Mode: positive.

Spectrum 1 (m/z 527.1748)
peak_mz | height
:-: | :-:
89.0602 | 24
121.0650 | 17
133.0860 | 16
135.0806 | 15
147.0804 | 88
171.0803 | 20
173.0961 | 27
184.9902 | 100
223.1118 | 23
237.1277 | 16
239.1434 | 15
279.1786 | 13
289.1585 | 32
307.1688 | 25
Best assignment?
Best ion formula, uncertain: C28H31O8S+. Class: Steroids and steroid derivatives. Retention 219 s.
Assigned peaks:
- 307.1688: C21H23O2+
- 289.1585: C21H21O+
- 239.1434: C17H19O+
- 237.1277: C17H17O+
- 223.1118: C16H15O+
- 184.9902: C7H5O4S+
- 173.0961: C12H13O+
- 171.0803: C12H11O+
- 147.0804: C10H11O+
- 135.0806: C9H11O+
- 121.0650: C8H9O+

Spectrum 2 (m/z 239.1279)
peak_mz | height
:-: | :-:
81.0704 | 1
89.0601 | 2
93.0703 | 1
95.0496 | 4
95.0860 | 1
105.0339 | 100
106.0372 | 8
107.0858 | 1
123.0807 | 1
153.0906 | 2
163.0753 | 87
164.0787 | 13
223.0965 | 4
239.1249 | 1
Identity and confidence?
C13H19O4+; most likely C13H18O4 as [M+H]+. No structure assigned. Class: Benzene and substituted derivatives. Retention 219 s.
Assigned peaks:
- 163.0753: C10H11O2+ (C3H8O2 lost)
- 105.0339: C7H5O+

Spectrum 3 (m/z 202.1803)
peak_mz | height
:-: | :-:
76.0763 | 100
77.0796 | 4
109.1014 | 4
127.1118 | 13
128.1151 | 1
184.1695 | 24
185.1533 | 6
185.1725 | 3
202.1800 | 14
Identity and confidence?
C11H24NO2+; most likely C11H23NO2 as [M+H]+. No structure assigned. Class: Fatty Acyls. Retention 214 s.
Assigned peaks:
- 202.1800: C11H24NO2+ (precursor)
- 185.1533: C11H21O2+ (NH3 lost)
- 184.1695: C11H22NO+ (H2O lost)
- 127.1118: C8H15O+ (C3H9NO lost)
- 109.1014: C8H13+ (C3H11NO2 lost)
- 76.0763: C3H10NO+
Structure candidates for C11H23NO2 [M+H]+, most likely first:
- 0.34 N-(2-hydroxypropyl)octanamide, CCCCCCCC(=O)NCC(C)O
- 0.66 none of these

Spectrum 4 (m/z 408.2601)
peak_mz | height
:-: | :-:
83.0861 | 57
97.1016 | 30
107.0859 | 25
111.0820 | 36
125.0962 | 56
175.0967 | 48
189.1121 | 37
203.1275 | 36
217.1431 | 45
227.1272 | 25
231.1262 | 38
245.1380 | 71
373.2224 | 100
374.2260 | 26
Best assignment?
C19H38NO8+; most likely C19H34O8 as [M+NH4]+. No structure assigned. Retention 217 s.
Assigned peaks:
- 373.2224: C19H33O7+ (H2O + NH3 lost)
- 245.1380: C12H21O5+
- 217.1431: C11H21O4+
- 203.1275: C10H19O4+
- 189.1121: C9H17O4+
- 175.0967: C8H15O4+
- 125.0962: C8H13O+
- 107.0859: C8H11+
- 97.1016: C7H13+
- 83.0861: C6H11+

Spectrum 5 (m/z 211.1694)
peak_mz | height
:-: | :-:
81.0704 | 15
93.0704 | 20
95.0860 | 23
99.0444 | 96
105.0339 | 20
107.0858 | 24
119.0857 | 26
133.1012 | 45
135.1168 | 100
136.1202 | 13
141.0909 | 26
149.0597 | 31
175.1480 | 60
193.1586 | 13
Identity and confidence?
Ion formula C13H23O2+; adduct and structure open. Retention 214 s.
Assigned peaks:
- 193.1586: C13H21O+ (H2O lost)
- 175.1480: C13H19+ (2 H2O lost)
- 141.0909: C8H13O2+ (C5H10 lost)
- 135.1168: C10H15+ (C3H8O2 lost)
- 133.1012: C10H13+ (C3H10O2 lost)
- 107.0858: C8H11+
- 99.0444: C5H7O2+
- 95.0860: C7H11+
- 93.0704: C7H9+
- 81.0704: C6H9+

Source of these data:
Organism or sample type: Homo sapiens
Acquired on: Q Exactive
Preparation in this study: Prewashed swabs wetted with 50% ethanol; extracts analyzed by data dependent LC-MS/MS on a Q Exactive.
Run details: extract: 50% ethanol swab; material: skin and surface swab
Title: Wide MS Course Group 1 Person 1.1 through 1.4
